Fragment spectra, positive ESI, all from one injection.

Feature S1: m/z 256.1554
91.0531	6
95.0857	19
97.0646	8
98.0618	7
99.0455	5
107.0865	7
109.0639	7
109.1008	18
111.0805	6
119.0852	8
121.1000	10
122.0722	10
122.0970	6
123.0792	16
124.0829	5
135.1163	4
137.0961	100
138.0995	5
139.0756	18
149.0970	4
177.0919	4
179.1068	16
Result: The ion is C13H22NO4+. Estimated probability 0.97. Observed at 10.4 min.

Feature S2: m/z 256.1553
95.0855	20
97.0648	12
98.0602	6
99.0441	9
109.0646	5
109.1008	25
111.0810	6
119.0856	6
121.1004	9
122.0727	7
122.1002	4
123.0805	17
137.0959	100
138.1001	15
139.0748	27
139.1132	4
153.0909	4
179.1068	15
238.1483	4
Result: Peaks explained: 139.0748 C8H11O2+, 137.0959 C9H13O+, 109.1008 C8H13+. The ion is C13H22NO4+. Estimated probability 0.97. Observed at 10.5 min.

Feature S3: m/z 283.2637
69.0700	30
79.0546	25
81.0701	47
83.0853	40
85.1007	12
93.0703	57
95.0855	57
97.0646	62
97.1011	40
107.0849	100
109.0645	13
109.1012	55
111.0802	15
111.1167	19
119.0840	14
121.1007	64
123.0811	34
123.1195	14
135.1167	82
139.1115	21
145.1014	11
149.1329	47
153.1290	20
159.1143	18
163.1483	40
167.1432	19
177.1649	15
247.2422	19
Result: Assigned ions: 135.1167 C10H15+, 121.1007 C9H13+, 107.0849 C8H11+, 97.0646 C6H9O+. The ion is C18H35O2+. Estimated probability 1.00. Observed at 7.6 min.

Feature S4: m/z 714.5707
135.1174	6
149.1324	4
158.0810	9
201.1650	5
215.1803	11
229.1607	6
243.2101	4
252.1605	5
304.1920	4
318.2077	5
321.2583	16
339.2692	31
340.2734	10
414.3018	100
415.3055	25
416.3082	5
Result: Unknown. Observed at 10.9 min.

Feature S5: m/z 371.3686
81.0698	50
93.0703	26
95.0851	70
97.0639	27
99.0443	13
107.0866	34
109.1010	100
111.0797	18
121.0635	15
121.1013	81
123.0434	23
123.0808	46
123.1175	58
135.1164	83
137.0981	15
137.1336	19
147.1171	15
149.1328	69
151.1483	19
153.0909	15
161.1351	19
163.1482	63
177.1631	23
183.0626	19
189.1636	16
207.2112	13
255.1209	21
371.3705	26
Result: Fragments: 135.1164 C10H15+, 109.1010 C8H13+. The ion is C27H47+. Likely class: Steroids and steroid derivatives. Estimated probability 1.00. Observed at 11.1 min.

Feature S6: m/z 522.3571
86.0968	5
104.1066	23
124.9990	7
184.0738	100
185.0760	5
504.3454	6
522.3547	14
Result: Main product ions: 184.0738 C5H15NO4P+, 124.9990 C2H6O4P+, 104.1066 C5H14NO+. Fragments are those of a lysophosphatidylcholine. Mass fits LPC 18:1, C26H52NO7P, as [M+H]+. Observed at 7.2 min.

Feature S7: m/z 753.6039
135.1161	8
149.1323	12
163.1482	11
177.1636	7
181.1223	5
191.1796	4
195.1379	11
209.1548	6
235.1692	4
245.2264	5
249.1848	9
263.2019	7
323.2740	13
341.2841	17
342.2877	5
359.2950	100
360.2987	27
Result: Fragments: 359.2950 C24H39O2+, 341.2841 C24H37O+, 323.2740 C24H35+, 149.1323 C11H17+. The ion is C48H81O6+. Likely class: Steroids and steroid derivatives. Estimated probability 1.00. Observed at 7.4 min.

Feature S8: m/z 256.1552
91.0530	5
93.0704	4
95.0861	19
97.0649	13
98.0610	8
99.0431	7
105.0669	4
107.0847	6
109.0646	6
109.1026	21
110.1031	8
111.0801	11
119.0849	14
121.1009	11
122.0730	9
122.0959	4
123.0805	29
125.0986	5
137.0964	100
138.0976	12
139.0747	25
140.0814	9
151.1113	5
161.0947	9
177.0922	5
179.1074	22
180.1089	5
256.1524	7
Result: Assigned ions: 139.0747 C8H11O2+, 137.0964 C9H13O+, 95.0861 C7H11+. The ion is C13H22NO4+. Estimated probability 0.97. Observed at 10.2 min.

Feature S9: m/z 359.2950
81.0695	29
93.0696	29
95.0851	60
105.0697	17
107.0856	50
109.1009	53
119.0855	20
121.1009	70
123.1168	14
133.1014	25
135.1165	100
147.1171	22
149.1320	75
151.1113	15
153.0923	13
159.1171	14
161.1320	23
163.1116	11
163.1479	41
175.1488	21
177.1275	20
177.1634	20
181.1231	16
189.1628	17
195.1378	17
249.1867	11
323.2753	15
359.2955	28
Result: Fragments: 149.1320 C11H17+, 135.1165 C10H15+, 121.1009 C9H13+. The ion is C24H39O2+. Likely class: Steroids and steroid derivatives. Estimated probability 1.00. Observed at 7.4 min.

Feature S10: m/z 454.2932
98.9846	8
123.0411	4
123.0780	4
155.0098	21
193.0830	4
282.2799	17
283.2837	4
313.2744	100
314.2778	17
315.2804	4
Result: Assigned ions: 313.2744 C19H37O3+, 155.0098 C3H8O5P+. Fragments are those of a lysophosphatidylethanolamine. Mass fits LPE 16:0, C21H44NO7P, as [M+H]+. Observed at 7.0 min.

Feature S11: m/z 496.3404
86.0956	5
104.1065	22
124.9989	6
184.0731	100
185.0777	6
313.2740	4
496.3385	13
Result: Fragment formulas: 184.0731 C5H15NO4P+, 104.1065 C5H14NO+. Lipid: LPC 16:0 (C24H50NO7P, [M+H]+). Observed at 7.0 min.

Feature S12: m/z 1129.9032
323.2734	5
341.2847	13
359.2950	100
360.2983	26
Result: Unknown. Observed at 7.4 min.

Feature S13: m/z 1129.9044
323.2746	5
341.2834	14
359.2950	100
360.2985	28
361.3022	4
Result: Unknown. Observed at 7.4 min.

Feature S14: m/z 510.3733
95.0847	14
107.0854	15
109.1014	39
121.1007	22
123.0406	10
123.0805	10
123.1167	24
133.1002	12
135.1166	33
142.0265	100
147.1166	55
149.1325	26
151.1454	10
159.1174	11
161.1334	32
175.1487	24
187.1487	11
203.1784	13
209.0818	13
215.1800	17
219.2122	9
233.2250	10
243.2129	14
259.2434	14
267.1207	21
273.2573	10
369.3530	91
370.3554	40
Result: Assigned ions: 147.1166 C11H15+, 142.0265 C2H9NO4P+, 109.1014 C8H13+. C29H53NO4P+; most likely C29H52NO4P as [M+H]+. No structure assigned. Likely class: Steroids and steroid derivatives. Estimated probability 0.72. Observed at 8.3 min.
Possible structures for C29H52NO4P [M+H]+ (probability): CC(C)CCCC(C)C1CCC2C3CC=C4CC(OP(=O)(O)OCCN)CCC4(C)C3CCC12C: 0.22 | CC(C)CCCC(C)C1CCC2C3CC=C4CC(NCCOP(=O)(O)O)CCC4(C)C3CCC12C (in silico): 0.04 | other: 0.74

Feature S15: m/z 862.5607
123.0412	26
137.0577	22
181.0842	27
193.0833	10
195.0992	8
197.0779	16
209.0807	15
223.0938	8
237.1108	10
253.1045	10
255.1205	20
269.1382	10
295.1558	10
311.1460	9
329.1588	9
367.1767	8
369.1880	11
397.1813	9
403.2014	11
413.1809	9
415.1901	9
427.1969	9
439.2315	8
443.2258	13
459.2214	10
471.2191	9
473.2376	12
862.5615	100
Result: No confident match or formula. Observed at 9.3 min.

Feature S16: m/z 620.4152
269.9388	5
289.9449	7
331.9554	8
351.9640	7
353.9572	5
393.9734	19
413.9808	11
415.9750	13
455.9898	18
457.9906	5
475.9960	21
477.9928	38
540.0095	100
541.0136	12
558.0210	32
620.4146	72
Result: No confident match or formula. Observed at 9.5 min.

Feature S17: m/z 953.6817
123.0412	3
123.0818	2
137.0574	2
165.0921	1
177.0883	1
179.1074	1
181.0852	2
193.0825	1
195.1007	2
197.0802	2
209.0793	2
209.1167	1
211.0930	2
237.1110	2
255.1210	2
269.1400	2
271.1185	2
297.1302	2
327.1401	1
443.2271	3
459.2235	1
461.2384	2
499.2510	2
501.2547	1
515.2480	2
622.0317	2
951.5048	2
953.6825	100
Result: Unassigned. Observed at 9.6 min.

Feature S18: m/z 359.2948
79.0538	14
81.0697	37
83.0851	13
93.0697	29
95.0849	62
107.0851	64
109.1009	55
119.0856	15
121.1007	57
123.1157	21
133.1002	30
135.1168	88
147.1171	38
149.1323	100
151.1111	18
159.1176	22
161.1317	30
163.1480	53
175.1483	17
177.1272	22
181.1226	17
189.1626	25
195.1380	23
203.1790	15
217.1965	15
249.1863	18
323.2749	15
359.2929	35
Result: Fragments: 149.1323 C11H17+, 135.1168 C10H15+. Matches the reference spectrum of Lithocholic acid. Formula C24H40O3, ion [M+H-H2O]+, structure CC(CCC(=O)O)C1CCC2C3CCC4CC(O)CCC4(C)C3CCC12C. Observed at 7.3 min.

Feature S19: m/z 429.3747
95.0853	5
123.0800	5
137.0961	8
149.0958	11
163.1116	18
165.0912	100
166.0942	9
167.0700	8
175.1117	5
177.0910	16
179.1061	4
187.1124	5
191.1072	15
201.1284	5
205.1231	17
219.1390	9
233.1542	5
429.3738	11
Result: Main product ions: 165.0912 C10H13O2+, 163.1116 C11H15O+. The ion is C29H49O2+. Likely class: Prenol lipids. Estimated probability 0.99. Observed at 10.5 min.
Possible structures (probability): Cc1c(C)c2c(c(C)c1O)C=CC(C)(CCCC(C)CCCC(C)CCCC(C)C)O2 as [M+H]+: 0.12 | Tocopherylquinone, CC1=C(C)C(=O)C(CCC(C)(O)CCCC(C)CCCC(C)CCCC(C)C)=C(C)C1=O as [M+H-H2O]+: 0.09 | Cc1c(C)c2c(c(C)c1O)CCC(C)(CCCC(C)CCCC(C)CCCC(C)(C)O)O2 as [M+H-H2O]+: 0.04 | 13-hydroxy-alpha-tocopherol, Cc1c(C)c2c(c(C)c1O)CCC(C)(CCCC(C)CCCC(C)CCCC(C)CO)O2 as [M+H-H2O]+: 0.03 | other: 0.72

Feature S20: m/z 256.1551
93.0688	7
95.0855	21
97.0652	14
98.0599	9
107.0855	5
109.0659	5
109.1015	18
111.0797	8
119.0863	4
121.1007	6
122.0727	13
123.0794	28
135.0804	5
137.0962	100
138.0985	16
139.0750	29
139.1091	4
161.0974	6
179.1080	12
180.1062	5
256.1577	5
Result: The ion is C13H22NO4+. Estimated probability 0.97. Observed at 10.7 min.

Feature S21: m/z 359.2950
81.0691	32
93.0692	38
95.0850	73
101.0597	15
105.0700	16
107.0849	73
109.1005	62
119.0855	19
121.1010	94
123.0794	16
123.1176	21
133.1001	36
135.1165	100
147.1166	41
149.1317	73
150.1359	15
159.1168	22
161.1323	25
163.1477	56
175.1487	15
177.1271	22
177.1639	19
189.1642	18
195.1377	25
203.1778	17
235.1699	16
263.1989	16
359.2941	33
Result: Fragments: 135.1165 C10H15+, 121.1010 C9H13+, 95.0850 C7H11+. Level 2: Lithocholic acid | C24H40O3 | [M+H-H2O]+ | CC(CCC(=O)O)C1CCC2C3CCC4CC(O)CCC4(C)C3CCC12C. Belongs to Steroids and steroid derivatives. Observed at 7.3 min.

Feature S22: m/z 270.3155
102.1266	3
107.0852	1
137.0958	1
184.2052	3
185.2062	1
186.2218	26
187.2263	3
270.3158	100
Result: Fragments: 186.2218 C12H28N+, 102.1266 C6H16N+. The ion is C18H40N+. Likely class: Organonitrogen compounds. Estimated probability 1.00. Observed at 6.7 min.

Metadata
Species named by the depositors: Homo sapiens
Mass spectrometer: maXis
Method: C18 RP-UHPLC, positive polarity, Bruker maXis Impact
Extract: ethanol
Data set: CIAO C18-LC-MS/MS Positive Polarity
